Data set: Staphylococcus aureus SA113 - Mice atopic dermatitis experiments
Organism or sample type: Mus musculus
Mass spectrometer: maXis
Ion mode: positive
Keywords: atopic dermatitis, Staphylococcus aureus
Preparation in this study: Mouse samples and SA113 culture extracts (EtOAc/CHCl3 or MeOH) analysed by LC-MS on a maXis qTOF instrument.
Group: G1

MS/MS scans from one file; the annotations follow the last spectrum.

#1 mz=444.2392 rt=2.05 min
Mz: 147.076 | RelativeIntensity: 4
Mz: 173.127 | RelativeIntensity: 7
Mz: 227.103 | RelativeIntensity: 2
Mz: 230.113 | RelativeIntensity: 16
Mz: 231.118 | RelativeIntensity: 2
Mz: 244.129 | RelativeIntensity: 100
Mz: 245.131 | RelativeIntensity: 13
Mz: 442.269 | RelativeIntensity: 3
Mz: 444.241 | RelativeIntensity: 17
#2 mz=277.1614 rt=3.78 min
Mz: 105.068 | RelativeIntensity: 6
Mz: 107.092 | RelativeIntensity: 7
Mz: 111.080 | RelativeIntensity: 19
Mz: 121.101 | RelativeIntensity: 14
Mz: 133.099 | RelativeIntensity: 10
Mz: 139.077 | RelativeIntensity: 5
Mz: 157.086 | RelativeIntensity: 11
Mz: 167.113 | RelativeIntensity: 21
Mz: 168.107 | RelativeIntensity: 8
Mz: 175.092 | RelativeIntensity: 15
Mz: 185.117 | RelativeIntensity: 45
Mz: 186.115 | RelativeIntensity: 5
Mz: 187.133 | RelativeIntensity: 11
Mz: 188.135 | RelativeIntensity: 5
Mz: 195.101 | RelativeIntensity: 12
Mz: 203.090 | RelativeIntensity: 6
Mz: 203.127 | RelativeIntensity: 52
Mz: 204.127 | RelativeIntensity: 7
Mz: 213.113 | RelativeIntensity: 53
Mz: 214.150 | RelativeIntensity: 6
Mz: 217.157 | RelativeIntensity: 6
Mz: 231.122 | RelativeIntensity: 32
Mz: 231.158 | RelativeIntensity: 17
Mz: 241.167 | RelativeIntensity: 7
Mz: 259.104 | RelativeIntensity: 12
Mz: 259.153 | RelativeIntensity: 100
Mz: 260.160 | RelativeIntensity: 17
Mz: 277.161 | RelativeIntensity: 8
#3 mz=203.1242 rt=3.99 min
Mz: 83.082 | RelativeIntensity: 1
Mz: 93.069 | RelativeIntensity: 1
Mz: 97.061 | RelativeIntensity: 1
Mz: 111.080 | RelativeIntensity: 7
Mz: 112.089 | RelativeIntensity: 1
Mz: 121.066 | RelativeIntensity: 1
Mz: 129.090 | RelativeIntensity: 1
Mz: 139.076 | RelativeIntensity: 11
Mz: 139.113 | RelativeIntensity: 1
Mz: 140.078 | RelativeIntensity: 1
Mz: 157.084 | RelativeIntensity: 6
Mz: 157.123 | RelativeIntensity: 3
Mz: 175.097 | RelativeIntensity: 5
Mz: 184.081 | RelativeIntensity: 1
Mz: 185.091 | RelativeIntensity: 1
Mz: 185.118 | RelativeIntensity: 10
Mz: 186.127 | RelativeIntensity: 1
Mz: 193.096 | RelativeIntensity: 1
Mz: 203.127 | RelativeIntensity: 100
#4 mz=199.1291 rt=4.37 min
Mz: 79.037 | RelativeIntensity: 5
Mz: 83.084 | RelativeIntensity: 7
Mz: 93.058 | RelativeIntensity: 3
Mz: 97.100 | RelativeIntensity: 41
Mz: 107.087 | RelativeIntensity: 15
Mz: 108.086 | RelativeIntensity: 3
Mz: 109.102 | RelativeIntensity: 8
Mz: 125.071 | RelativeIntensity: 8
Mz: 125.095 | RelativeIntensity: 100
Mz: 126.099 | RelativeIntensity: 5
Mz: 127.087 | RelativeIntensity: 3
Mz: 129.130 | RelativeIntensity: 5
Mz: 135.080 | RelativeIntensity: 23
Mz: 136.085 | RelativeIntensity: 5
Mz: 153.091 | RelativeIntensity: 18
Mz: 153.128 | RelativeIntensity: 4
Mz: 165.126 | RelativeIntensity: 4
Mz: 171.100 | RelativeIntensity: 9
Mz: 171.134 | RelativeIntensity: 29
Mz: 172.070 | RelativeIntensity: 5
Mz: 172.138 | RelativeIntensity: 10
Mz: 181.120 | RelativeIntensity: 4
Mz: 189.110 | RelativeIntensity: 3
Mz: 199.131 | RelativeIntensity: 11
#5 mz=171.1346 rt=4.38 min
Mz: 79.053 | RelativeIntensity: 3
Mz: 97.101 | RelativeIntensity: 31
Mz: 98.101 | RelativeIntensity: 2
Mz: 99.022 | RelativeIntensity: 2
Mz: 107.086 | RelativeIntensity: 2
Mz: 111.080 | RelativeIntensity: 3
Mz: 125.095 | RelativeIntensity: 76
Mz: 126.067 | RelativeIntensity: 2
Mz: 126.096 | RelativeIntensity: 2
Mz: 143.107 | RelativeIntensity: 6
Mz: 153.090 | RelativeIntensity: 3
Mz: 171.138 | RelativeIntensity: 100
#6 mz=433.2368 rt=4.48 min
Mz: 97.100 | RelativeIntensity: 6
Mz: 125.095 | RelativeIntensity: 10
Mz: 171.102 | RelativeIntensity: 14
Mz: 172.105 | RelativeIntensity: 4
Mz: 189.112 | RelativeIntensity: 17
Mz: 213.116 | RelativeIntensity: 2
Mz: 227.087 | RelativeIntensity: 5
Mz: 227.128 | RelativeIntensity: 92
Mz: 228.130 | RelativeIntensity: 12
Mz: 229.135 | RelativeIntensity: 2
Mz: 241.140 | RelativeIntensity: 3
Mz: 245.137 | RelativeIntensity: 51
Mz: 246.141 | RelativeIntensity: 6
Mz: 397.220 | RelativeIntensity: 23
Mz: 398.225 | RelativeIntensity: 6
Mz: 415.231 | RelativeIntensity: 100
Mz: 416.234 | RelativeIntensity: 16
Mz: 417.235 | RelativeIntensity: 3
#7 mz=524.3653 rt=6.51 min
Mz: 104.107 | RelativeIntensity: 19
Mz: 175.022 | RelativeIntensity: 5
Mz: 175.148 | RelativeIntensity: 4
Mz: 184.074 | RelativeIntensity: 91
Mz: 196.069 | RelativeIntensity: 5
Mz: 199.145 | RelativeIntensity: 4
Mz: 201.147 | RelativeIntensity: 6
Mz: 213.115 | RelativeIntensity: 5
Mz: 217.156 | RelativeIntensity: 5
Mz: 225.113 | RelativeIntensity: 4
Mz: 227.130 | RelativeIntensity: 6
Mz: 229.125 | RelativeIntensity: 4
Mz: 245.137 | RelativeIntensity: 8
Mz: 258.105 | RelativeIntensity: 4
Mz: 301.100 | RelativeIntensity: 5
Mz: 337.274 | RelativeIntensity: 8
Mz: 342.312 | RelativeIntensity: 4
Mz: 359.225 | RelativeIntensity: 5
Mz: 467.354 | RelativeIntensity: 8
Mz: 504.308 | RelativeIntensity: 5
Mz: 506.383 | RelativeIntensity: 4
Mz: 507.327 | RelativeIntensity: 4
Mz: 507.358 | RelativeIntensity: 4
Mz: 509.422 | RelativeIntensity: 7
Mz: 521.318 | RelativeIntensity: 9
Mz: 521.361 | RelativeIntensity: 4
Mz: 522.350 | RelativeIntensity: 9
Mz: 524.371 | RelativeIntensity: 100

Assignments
1 (444.2392): Ion C19H34N5O7+, likely [M+H]+ of C19H33N5O7; structure open.
Ranked candidates for C19H33N5O7 [M+H]+: CCC(C)C(NC(=O)C(N)CO)C(=O)N1CCCC1C(=O)NC(CCC(N)=O)C(=O)O (in silico), p=13%; CC(C)CC(NC(=O)C(N)CO)C(=O)N1CCCC1C(=O)NC(CCC(N)=O)C(=O)O (in silico), p=6%; none of these, p=81%
Fragment ions: 444.241: precursor; 244.129: C10H18N3O4+; 230.113: C9H16N3O4+
2 (277.1614): Best formula C13H24O6 as [M+H]+; not identified further.
Fragment ions: 259.153: C13H23O5+ (loss of H2O); 231.158: C12H23O4+ (loss of CH2O2); 231.122: C11H19O5+ (loss of C2H6O); 213.113: C11H17O4+ (loss of C2H8O2); 203.127: C10H19O4+ (loss of C3H6O2); 203.090: C9H15O5+ (loss of C4H10O); 195.101: C11H15O3+ (loss of C2H10O3); 187.133: C10H19O3+ (loss of C3H6O3); 185.117: C10H17O3+ (loss of C3H8O3); 157.086: C8H13O3+; 139.077: C8H11O2+; 121.101: C9H13+; 111.080: C7H11O+
3 (203.1242): Ion C10H19O4+, likely [M+H]+ of C10H18O4; structure open.
Ranked candidates for C10H18O4 [M+H]+: 8-ethoxy-8-oxooctanoic acid, CCOC(=O)CCCCCCC(=O)O, p=15%; none of these, p=85%
Fragment ions: 203.127: precursor; 185.118: C10H17O3+ (loss of H2O); 175.097: C8H15O4+ (loss of C2H4); 157.123: C9H17O2+ (loss of CH2O2); 139.113: C9H15O+ (loss of CH2O2 + H2O); 139.076: C8H11O2+ (loss of C2H8O2); 129.090: C7H13O2+ (loss of C3H6O2); 121.066: C8H9O+ (loss of C2H10O3); 111.080: C7H11O+ (loss of C3H8O3); 93.069: C7H9+
4 (199.1291): Ion formula C11H19O3+; adduct and structure open.
Fragment ions: 171.100: C9H15O3+ (loss of C2H4); 153.128: C10H17O+ (loss of CH2O2); 153.091: C9H13O2+ (loss of C2H6O); 135.080: C9H11O+ (loss of C2H8O2); 125.095: C8H13O+ (loss of C3H6O2); 109.102: C8H13+ (loss of C3H6O3); 107.087: C8H11+ (loss of C3H8O3); 97.100: C7H13+
5 (171.1346): Ion C10H19O2+, likely [M+H]+ of C10H18O2; structure open.
Fragment ions: 171.138: precursor; 143.107: C8H15O2+ (loss of C2H4); 125.095: C8H13O+ (loss of C2H6O); 111.080: C7H11O+ (loss of C3H8O); 97.101: C7H13+ (loss of C3H6O2); 79.053: C6H7+ (loss of C4H12O2)
6 (433.2368): Tentative composition C21H37O9+.
Fragment ions: 415.231: C21H35O8+ (loss of H2O); 397.220: C21H33O7+ (loss of 2 H2O); 245.137: C12H21O5+; 227.128: C12H19O4+; 227.087: C18H11+; 189.112: C9H17O4+; 171.102: C9H15O3+; 125.095: C8H13O+; 97.100: C7H13+
7 (524.3653): [M+H]+ of LPC 18:0, C26H54NO7P (rule-based lipid annotation).
Fragment ions: 524.371: precursor; 467.354: C24H52O6P+ (loss of C2H3NO); 229.125: C15H17O2+; 227.130: C12H19O4+; 225.113: C12H17O4+; 201.147: C11H21O3+; 175.148: C13H19+; 104.107: C5H14NO+
